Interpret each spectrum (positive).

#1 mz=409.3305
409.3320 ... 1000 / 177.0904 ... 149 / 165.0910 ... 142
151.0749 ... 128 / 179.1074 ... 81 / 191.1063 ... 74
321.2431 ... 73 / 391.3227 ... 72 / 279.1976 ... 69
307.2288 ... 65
The ion is best explained as C25H45O4+. Observed at 116 s.
Fragment ions: 151.0749 C9H11O2+; 165.0910 C10H13O2+; 177.0904 C11H13O2+; 179.1074 C11H15O2+; 191.1063 C12H15O2+; 279.1976 C17H27O3+ (C8H18O lost); 307.2288 C19H31O3+ (C6H14O lost); 321.2431 C20H33O3+ (C5H12O lost); 391.3227 C25H43O3+ (H2O lost); 409.3320 precursor

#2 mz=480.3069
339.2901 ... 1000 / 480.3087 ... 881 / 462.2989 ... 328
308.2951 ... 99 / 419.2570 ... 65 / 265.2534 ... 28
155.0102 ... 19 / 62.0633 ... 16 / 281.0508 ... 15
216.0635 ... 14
Lipid: LPE 18:1 (C23H46NO7P, [M+H]+). The chain is known only by its carbons and double bonds. Observed at 116 s.
Fragment ions: 308.2951 C20H38NO+ (C3H9O6P lost); 339.2901 C21H39O3+ (C2H8NO4P lost); 419.2570 C21H40O6P+ (C2H7NO lost); 462.2989 C23H45NO6P+ (H2O lost); 480.3087 precursor

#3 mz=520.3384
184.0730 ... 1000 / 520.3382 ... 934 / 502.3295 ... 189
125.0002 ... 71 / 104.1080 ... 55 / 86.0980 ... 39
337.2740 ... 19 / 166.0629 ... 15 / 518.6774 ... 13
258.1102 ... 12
Fragments are those of a lysophosphatidylcholine. Mass fits LPC 18:2, C26H50NO7P, as [M+H]+. The chain is known only by its carbons and double bonds. Observed at 81 s.
Fragment ions: 104.1080 C5H14NO+; 125.0002 C2H6O4P+; 184.0730 C5H15NO4P+; 502.3295 C26H49NO6P+ (H2O lost); 520.3382 precursor

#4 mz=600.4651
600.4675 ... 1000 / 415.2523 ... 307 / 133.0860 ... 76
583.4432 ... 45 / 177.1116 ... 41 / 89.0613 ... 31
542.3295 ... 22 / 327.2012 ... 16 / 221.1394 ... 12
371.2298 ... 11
Polidocanol, CCCCCCCCCCCCOCCOCCOCCOCCOCCOCCOCCOCCOCCO or a close isomer (C30H62O10, [M+NH4]+). Likely class: Organooxygen compounds. Estimated probability 0.96. Observed at 89 s.
Fragment ions: 133.0860 C6H13O3+; 177.1116 C8H17O4+; 221.1394 C10H21O5+; 327.2012 C14H31O8+; 415.2523 C18H39O10+ (C12H27N lost); 583.4432 C30H63O10+ (NH3 lost); 600.4675 precursor
Chance of each structure for C30H62O10 [M+NH4]+: Polidocanol, CCCCCCCCCCCCOCCOCCOCCOCCOCCOCCOCCOCCOCCO, p=0.42; something else, p=0.58

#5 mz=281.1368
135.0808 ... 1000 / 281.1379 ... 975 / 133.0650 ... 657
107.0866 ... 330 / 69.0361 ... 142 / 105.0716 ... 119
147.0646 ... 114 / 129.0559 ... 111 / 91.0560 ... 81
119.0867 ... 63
Composition C15H21O5+; not identified further. Estimated probability 0.99. Observed at 45 s.
Fragment ions: 107.0866 C8H11+ (C7H10O5 lost); 119.0867 C9H11+ (C6H10O5 lost); 133.0650 C9H9O+ (C6H12O4 lost); 135.0808 C9H11O+ (C6H10O4 lost); 147.0646 C6H11O4+ (C9H10O lost); 281.1379 precursor

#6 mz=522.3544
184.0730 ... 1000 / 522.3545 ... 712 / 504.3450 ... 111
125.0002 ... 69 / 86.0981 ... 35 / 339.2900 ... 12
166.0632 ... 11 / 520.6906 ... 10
Composition C26H53NO7P+; not identified further. Likely class: Glycerophospholipids. Estimated probability 1.00. Observed at 96 s.
Fragment ions: 125.0002 C2H6O4P+; 184.0730 C5H15NO4P+; 504.3450 C26H51NO6P+ (H2O lost); 522.3545 precursor

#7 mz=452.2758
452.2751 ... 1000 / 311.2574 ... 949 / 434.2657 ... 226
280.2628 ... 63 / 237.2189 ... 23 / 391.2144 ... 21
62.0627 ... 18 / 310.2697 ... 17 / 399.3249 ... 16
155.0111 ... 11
Fragments are those of a lysophosphatidylethanolamine. Mass fits LPE 16:1, C21H42NO7P, as [M+H]+. Observed at 70 s.
Fragment ions: 280.2628 C18H34NO+ (C3H9O6P lost); 311.2574 C19H35O3+ (C2H8NO4P lost); 434.2657 C21H41NO6P+ (H2O lost); 452.2751 precursor

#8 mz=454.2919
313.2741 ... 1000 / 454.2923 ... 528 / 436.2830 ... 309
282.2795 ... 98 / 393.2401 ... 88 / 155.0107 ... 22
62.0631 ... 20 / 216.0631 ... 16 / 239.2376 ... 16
lysophosphatidylethanolamine; LPE 16:0; C21H44NO7P; [M+H]+. Observed at 105 s.
Fragment ions: 282.2795 C18H36NO+ (C3H9O6P lost); 313.2741 C19H37O3+ (C2H8NO4P lost); 393.2401 C19H38O6P+ (C2H7NO lost); 436.2830 C21H43NO6P+ (H2O lost); 454.2923 precursor

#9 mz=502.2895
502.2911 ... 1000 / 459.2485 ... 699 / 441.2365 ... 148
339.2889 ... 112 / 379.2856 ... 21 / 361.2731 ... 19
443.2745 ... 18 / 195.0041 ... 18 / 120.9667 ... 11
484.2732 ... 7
C23H46NO7P, seen as [M+Na]+: LPE 18:1. Class: lysophosphatidylethanolamine. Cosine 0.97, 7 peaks. Observed at 114 s.
Fragment ions: 195.0041 C3H9NaO6P+; 361.2731 C21H38NaO3+ (C2H8NO4P lost); 441.2365 C21H39NaO6P+ (C2H7NO lost); 459.2485 C21H41NaO7P+ (C2H5N lost); 502.2911 precursor

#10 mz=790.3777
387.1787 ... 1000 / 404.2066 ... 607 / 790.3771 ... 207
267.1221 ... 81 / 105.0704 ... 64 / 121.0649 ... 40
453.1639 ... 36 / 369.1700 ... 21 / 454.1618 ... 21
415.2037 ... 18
Composition C44H56NO12+; not identified further. This ion alone may not settle the call. Estimated probability 0.93. Observed at 33 s.
Fragment ions: 105.0704 C8H9+; 267.1221 C14H19O5+; 387.1787 C22H27O6+; 404.2066 C22H30NO6+; 790.3771 precursor

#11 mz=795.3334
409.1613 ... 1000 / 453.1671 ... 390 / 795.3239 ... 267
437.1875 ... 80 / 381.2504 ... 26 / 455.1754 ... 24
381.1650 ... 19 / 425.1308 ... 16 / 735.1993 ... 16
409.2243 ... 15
Composition C44H52NaO12+; not identified further. Estimated probability 0.96. Observed at 33 s.

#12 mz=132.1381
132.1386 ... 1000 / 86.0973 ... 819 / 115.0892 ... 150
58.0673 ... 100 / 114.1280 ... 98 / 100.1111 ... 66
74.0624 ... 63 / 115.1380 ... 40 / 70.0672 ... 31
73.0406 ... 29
Ion C7H18NO+, likely [M+H]+ of C7H17NO; structure open. Likely class: Organonitrogen compounds. Estimated probability 0.92. Observed at 13 s.
Fragment ions: 86.0973 C5H12N+ (C2H6O lost); 100.1111 C6H14N+ (CH4O lost); 114.1280 C7H16N+ (H2O lost); 132.1386 precursor

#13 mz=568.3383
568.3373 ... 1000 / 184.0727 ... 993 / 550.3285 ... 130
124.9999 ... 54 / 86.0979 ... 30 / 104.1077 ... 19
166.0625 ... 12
Lipid LPC 22:6 (C30H50NO7P, [M+H]+), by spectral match. Belongs to lysophosphatidylcholine. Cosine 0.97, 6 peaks. Observed at 75 s.
Fragment ions: 104.1077 C5H14NO+; 124.9999 C2H6O4P+; 166.0625 C5H13NO3P+; 184.0727 C5H15NO4P+; 550.3285 C30H49NO6P+ (H2O lost); 568.3373 precursor

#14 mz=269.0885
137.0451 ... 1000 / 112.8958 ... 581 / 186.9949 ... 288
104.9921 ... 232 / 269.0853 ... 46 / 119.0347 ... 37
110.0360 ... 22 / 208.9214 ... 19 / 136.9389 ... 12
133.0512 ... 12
Inosine, O=c1nc[nH]c2c1ncn2C1OC(CO)C(O)C1O; C10H12N4O5, [M+H]+. No standard was run. Likely class: Purine nucleosides. Estimated probability 0.91. Observed at 22 s.
Chance of each structure for C10H12N4O5 [M+H]+: Inosine, O=c1nc[nH]c2c1ncn2C1OC(CO)C(O)C1O, p=0.91; something else, p=0.09

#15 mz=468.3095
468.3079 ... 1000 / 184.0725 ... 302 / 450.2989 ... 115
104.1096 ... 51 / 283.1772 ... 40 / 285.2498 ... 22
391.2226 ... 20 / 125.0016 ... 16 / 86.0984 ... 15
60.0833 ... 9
Lipid LPC 14:0 (C22H46NO7P, [M+H]+), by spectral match. Belongs to lysophosphatidylcholine. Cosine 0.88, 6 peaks. Observed at 68 s.
Fragment ions: 184.0725 C5H15NO4P+; 391.2226 C19H36O6P+ (C3H11NO lost); 450.2989 C22H45NO6P+ (H2O lost); 468.3079 precursor

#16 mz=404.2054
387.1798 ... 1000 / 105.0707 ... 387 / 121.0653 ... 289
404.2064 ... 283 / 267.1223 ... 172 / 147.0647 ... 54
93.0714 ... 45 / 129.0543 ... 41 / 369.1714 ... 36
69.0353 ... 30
Ion C22H30NO6+, likely [M+NH4]+ of C22H26O6; structure open. Estimated probability 0.99. Observed at 27 s.
Fragment ions: 105.0707 C8H9+; 121.0653 C8H9O+; 129.0543 C6H9O3+; 147.0647 C6H11O4+; 267.1223 C14H19O5+ (C8H11NO lost); 387.1798 C22H27O6+ (NH3 lost); 404.2064 precursor
Chance of each structure for C22H26O6 [M+NH4]+: Cc1ccc(C2OC3COC(c4ccc(C)cc4)OC3C(C(O)CO)O2)cc1, p=0.47; Cc1cccc(C2OC3COC(c4cccc(C)c4)OC3C(C(O)CO)O2)c1, p=0.06; Cc1ccccc1C1OC2COC(c3ccccc3C)OC2C(C(O)CO)O1, p=0.05; Cc1ccc(C2OCC(C3OC(c4ccc(C)cc4)OC3C(O)CO)O2)cc1, p=0.04; something else, p=0.38

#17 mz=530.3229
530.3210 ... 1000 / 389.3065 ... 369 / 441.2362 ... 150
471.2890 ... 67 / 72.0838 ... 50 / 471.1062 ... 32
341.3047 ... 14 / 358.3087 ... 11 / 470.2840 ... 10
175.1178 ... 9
[M+H]+ of LPE 22:4, C27H48NO7P (rule-based lipid annotation). Double-bond position and branching are not determined. Observed at 111 s.
Fragment ions: 389.3065 C25H41O3+ (C2H8NO4P lost); 471.2890 C25H44O6P+ (C2H5NO lost); 530.3210 precursor

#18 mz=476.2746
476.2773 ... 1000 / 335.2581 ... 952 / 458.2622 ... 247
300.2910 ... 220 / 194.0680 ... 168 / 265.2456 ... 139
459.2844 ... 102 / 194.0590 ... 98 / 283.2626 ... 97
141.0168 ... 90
LPE 18:3, C23H42NO7P, [M+H]+; lysophosphatidylethanolamine by its class-specific fragments. Observed at 63 s.
Fragment ions: 283.2626 C18H35O2+ (C5H8NO5P lost); 300.2910 C18H38NO2+ (C5H5O5P lost); 335.2581 C21H35O3+ (C2H8NO4P lost); 476.2773 precursor

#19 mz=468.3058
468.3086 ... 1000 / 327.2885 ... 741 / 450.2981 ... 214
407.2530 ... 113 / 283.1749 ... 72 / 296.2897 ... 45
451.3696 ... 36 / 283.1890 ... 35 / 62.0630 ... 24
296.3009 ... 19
Lipid: LPE 17:0 (C22H46NO7P, [M+H]+). Observed at 123 s.
Fragment ions: 327.2885 C20H39O3+ (C2H8NO4P lost); 450.2981 C22H45NO6P+ (H2O lost); 468.3086 precursor

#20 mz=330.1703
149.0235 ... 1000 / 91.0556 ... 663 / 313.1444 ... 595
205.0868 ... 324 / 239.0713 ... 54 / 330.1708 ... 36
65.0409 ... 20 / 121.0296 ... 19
Benzyl butyl phthalate, CCCCOC(=O)c1ccccc1C(=O)OCc1ccccc1 or a close isomer (C19H20O4, [M+NH4]+). Likely class: Benzene and substituted derivatives. Estimated probability 0.99. Observed at 60 s.
Fragment ions: 149.0235 C8H5O3+ (C11H19NO lost); 205.0868 C12H13O3+ (C7H11NO lost); 313.1444 C19H21O4+ (NH3 lost); 330.1708 precursor
Chance of each structure for C19H20O4 [M+NH4]+: Benzyl butyl phthalate, CCCCOC(=O)c1ccccc1C(=O)OCc1ccccc1, p=0.99; something else, p=0.01

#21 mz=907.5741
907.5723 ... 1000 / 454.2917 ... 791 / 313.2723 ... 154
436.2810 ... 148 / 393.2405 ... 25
Composition C42H89N2O14P2+; not identified further. Likely class: Glycerophospholipids. Estimated probability 1.00. Observed at 101 s.
Fragment ions: 313.2723 C19H37O3+; 436.2810 C21H43NO6P+; 454.2917 C21H45NO7P+; 907.5723 precursor

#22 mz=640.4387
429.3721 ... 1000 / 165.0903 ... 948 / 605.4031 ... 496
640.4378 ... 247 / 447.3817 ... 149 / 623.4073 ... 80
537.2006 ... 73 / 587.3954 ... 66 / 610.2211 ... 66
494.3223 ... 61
Ion C35H62NO9+, likely [M+NH4]+ of C35H58O9; structure open. Likely class: Prenol lipids. Estimated probability 0.96. Observed at 69 s.
Fragment ions: 165.0903 C10H13O2+; 429.3721 C29H49O2+; 447.3817 C29H51O3+ (C6H11NO6 lost); 587.3954 C35H55O7+ (2 H2O + NH3 lost); 605.4031 C35H57O8+ (H2O + NH3 lost); 640.4378 precursor

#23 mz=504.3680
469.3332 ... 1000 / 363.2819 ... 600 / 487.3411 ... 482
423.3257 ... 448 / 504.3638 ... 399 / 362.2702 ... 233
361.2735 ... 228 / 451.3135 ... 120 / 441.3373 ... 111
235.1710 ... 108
Composition C30H50NO5+; not identified further. Estimated probability 0.99. Observed at 68 s.
Fragment ions: 235.1710 C15H23O2+; 361.2735 C23H37O3+ (C7H13NO2 lost); 362.2702 C22H36NO3+ (C8H14O2 lost); 423.3257 C29H43O2+ (CH7NO3 lost); 441.3373 C29H45O3+ (CH5NO2 lost); 469.3332 C30H45O4+ (H2O + NH3 lost); 487.3411 C30H47O5+ (NH3 lost); 504.3638 precursor

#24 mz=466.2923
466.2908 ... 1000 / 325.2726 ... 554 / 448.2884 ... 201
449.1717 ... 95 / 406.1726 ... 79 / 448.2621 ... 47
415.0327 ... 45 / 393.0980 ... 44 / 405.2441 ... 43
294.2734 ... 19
Level 3: LPE 17:1 | C22H44NO7P | [M+H]+. Observed at 91 s.
Fragment ions: 325.2726 C20H37O3+ (C2H8NO4P lost); 466.2908 precursor

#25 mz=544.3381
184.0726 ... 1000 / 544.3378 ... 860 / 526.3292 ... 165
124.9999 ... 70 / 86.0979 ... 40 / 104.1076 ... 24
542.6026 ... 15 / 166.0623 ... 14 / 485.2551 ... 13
[M+H]+ of LPC 20:4, C28H50NO7P (rule-based lipid annotation). The chain is known only by its carbons and double bonds. Observed at 79 s.
Fragment ions: 124.9999 C2H6O4P+; 184.0726 C5H15NO4P+; 526.3292 C28H49NO6P+ (H2O lost); 544.3378 precursor

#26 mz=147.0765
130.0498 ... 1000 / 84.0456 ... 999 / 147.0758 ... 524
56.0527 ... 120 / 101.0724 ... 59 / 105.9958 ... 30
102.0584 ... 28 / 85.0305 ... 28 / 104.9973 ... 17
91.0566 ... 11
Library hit: Glutamine; C5H10N2O3; [M+H]+; NC(=O)CCC(N)C(=O)O. No standard was run, so an isomer is possible. Compound class: Organic acids and derivatives / Carboxylic acids and derivatives. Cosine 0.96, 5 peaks. Observed at 22 s.
Fragment ions: 130.0498 C5H8NO3+ (NH3 lost); 147.0758 precursor

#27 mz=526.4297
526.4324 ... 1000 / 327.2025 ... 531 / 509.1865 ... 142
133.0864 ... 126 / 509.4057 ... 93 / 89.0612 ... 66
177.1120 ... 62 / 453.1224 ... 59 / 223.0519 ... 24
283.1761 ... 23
Ion C27H60NO8+, likely [M+NH4]+ of C27H56O8; structure open. Likely class: Organooxygen compounds. Estimated probability 0.92. Observed at 117 s.
Fragment ions: 283.1761 C12H27O7+; 327.2025 C14H31O8+ (C13H29N lost); 509.4057 C27H57O8+ (NH3 lost); 526.4324 precursor

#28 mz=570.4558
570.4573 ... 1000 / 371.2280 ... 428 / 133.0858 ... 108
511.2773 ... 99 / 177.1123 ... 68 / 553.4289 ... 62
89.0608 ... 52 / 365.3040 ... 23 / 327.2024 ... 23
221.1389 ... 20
Ion C29H64NO9+, likely [M+NH4]+ of C29H60O9; structure open. Likely class: Organooxygen compounds. Estimated probability 0.95. Observed at 114 s.
Fragment ions: 89.0608 C4H9O2+; 133.0858 C6H13O3+; 177.1123 C8H17O4+; 221.1389 C10H21O5+; 327.2024 C14H31O8+; 371.2280 C16H35O9+ (C13H29N lost); 553.4289 C29H61O9+ (NH3 lost); 570.4573 precursor
Chance of each structure for C29H60O9 [M+NH4]+: CCCCCCCCCCCC(C)OCCOCCOCCOCCOCCOCCOCCOCCO, p=0.23; CCCCCCCCCCCCCOCCOCCOCCOCCOCCOCCOCCOCCO, p=0.06; CCCCCCC(CCCCCC)OCCOCCOCCOCCOCCOCCOCCOCCO (in silico), p=0.03; something else, p=0.68

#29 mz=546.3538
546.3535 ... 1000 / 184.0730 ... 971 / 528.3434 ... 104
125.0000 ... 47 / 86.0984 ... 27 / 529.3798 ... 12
Ion C28H53NO7P+, likely [M+H]+ of C28H52NO7P; structure open. Likely class: Glycerophospholipids. Estimated probability 0.95. Observed at 85 s.
Fragment ions: 125.0000 C2H6O4P+; 184.0730 C5H15NO4P+; 528.3434 C28H51NO6P+ (H2O lost); 546.3535 precursor

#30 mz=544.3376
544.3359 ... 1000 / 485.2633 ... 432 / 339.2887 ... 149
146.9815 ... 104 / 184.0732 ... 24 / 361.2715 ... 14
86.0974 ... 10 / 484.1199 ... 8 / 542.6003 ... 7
Ion C26H52NNaO7P+, likely [M+Na]+ of C26H52NO7P; structure open. Likely class: Glycerophospholipids. Estimated probability 0.98. Observed at 99 s.
Fragment ions: 146.9815 C2H5NaO4P+; 485.2633 C23H43NaO7P+ (C3H9N lost); 544.3359 precursor

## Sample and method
Organism: Mus musculus
Study design: Mice fed a 5% ethanol diet for 10 days were injected with adenovirus expressing shRNA against Bmal1 or a control shRNA (Lacz) to test how Bmal1 knockdown affects liver metabolism. Liver tissue from each group was pooled. Pooled plasma, lipid standards and pooled experiment samples served as QC and standards.
Treatment: 5% ethanol diet, 10 days
Method: positive mode
Genotype: control (shLacz adenovirus)
Material: liver tissue (pooled)
Dataset: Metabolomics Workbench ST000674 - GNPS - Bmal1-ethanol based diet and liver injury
Keywords: Metabolomics Workbench, ST000674, MS analysis
